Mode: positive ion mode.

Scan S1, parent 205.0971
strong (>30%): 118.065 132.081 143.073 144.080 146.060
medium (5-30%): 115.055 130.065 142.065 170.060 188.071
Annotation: [M+H]+ of Tryptophan (C11H12N2O2); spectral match. NC(Cc1c[nH]c2ccccc12)C(=O)O. tR 57 s.
Peak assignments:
- 115.055 = C9H7+ loss of C2H6N2O2
- 118.065 = C8H8N+ loss of C3H5NO2
- 130.065 = C9H8N+ indolylmethyl (quinolinium)
- 132.081 = C9H10N+ loss of C2H3NO2
- 142.065 = C10H8N+ loss of CH5NO2
- 143.073 = C10H9N+•
- 144.080 = C10H10N+ loss of CH3NO2
- 146.060 = C9H8NO+ loss of C2H5NO
- 170.060 = C11H8NO+ loss of H2O + NH3
- 188.071 = C11H10NO2+ loss of NH3

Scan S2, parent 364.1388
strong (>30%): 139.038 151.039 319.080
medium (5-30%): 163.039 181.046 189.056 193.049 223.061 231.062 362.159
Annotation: Not annotated. tR 75 s.

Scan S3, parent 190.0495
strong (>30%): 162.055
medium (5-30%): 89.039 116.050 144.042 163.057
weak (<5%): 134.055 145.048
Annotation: Neutral formula C10H7NO3 ([M+H]+); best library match Kynurenic acid, SMILES O=C(O)c1cc(=O)c2ccccc2[nH]1. The isomer 1-oxo-1,2-dihydroisoquinoline-3-carboxylic acid (O=C(O)c1cc2ccccc2c(=O)[nH]1) fits about as well. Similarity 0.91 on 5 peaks. tR 83 s.
Peak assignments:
- 89.039 = C7H5+
- 116.050 = C8H6N+ loss of C2H2O3
- 162.055 = C9H8NO2+ loss of CO

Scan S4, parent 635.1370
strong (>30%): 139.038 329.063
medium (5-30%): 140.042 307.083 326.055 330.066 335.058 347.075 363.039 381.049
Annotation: Ion formula C30H28NaO14+; adduct and structure open. Class: Flavonoids. Estimated probability 1.00. tR 93 s.
Peak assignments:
- 139.038 = C7H7O3+
- 307.083 = C15H15O7+
- 329.063 = C15H14NaO7+
- 335.058 = C10H16NaO11+
- 347.075 = C15H16NaO8+

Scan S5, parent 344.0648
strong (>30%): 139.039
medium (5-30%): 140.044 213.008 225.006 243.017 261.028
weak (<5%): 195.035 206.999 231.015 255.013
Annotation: Unassigned. tR 98 s.

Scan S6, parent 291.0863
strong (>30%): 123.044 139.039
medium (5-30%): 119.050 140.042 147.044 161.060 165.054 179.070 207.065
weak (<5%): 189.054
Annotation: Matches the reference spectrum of epicatechin. Formula C15H14O6, ion [M+H]+, structure Oc1cc(O)c2c(c1)OC(c1ccc(O)c(O)c1)C(O)C2. The isomer 3`,4,4`,5,7-Pentahydroxyflavan (Oc1cc(O)c2c(c1)OC(c1ccc(O)c(O)c1)CC2O) fits about as well. tR 105 s.
Peak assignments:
- 119.050 = C8H7O+
- 123.044 = C7H7O2+
- 139.039 = C7H7O3+
- 147.044 = C9H7O2+
- 161.060 = C10H9O2+
- 165.054 = C9H9O3+
- 179.070 = C10H11O3+
- 189.054 = C11H9O3+
- 207.065 = C11H11O4+ loss of C4H4O2

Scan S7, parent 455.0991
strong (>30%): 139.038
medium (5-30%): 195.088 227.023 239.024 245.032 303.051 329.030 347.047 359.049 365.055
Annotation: Not annotated. tR 107 s.

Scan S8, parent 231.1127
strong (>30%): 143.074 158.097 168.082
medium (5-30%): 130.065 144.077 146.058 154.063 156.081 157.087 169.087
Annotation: Level 2: Tetrahydroharman-3-carboxylic acid | C13H14N2O2 | [M+H]+ | CC1NC(C(=O)O)Cc2c1[nH]c1ccccc21. (Harmala alkaloids). tR 163 s.
Peak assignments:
- 130.065 = C9H8N+ indolylmethyl (quinolinium)
- 143.074 = C10H9N+•
- 156.081 = C11H10N+ loss of C2H5NO2
- 158.097 = C11H12N+ loss of C2H3NO2
- 168.082 = C12H10N+ loss of CH5NO2

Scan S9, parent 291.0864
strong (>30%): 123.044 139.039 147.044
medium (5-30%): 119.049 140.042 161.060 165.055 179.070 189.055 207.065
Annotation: [M+H]+, C15H14O6, Oc1ccc(C2Oc3cc(O)cc(O)c3CC2O)cc1O, epicatechin [level 2] Alternative with the same formula: 3`,4,4`,5,7-Pentahydroxyflavan (Oc1cc(O)c2c(c1)OC(c1ccc(O)c(O)c1)CC2O). Compound class: Phenylpropanoids and polyketides > Flavonoids. tR 184 s.
Peak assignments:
- 119.049 = C8H7O+
- 123.044 = C7H7O2+
- 139.039 = C7H7O3+
- 147.044 = C9H7O2+
- 161.060 = C10H9O2+
- 165.055 = C9H9O3+
- 179.070 = C10H11O3+
- 189.055 = C11H9O3+
- 207.065 = C11H11O4+ loss of C4H4O2

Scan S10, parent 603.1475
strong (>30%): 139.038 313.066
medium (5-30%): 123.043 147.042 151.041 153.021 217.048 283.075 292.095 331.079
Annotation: Ion formula C30H28NaO12+; adduct and structure open. Class: Flavonoids. Estimated probability 0.98. tR 188 s.
Peak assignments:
- 123.043 = C7H7O2+
- 147.042 = C7H8NaO2+
- 217.048 = C10H10NaO4+
- 283.075 = C20H11O2+
- 292.095 = C15H16O6+•
- 331.079 = C15H16NaO7+

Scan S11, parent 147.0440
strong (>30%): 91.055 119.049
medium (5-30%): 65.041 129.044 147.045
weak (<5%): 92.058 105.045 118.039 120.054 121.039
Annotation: Ion formula C9H7O2+; adduct and structure open. Possibly formed in the source. Estimated probability 0.96. tR 189 s.
Peak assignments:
- 91.055 = C7H7+ loss of C2O2
- 119.049 = C8H7O+ loss of CO
- 147.045 = C9H7O2+ precursor

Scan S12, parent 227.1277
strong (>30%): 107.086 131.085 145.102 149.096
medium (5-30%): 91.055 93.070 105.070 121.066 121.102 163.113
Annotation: 12-hydroxyjasmonic acid, C12H18O4, [M+H]+, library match (level 2). SMILES O=C(O)CC1CCC(=O)C1CC=CCCO. tR 198 s.
Peak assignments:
- 91.055 = C7H7+
- 93.070 = C7H9+
- 105.070 = C8H9+
- 107.086 = C8H11+
- 121.066 = C8H9O+
- 121.102 = C9H13+
- 131.085 = C10H11+ loss of C2H8O4
- 145.102 = C11H13+ loss of CH6O4
- 149.096 = C10H13O+ loss of C2H6O3
- 163.113 = C11H15O+ loss of CH2O2 + H2O

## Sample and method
Source given for the study: food metagenome
Mass spectrometer: maXis
Preparation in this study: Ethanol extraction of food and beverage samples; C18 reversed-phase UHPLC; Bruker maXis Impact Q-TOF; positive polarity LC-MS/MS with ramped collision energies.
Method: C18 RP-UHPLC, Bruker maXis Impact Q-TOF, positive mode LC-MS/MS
Extract: ethanol
Material: food and beverage
Study: Global Foodomics dataset 3500
Keywords: food
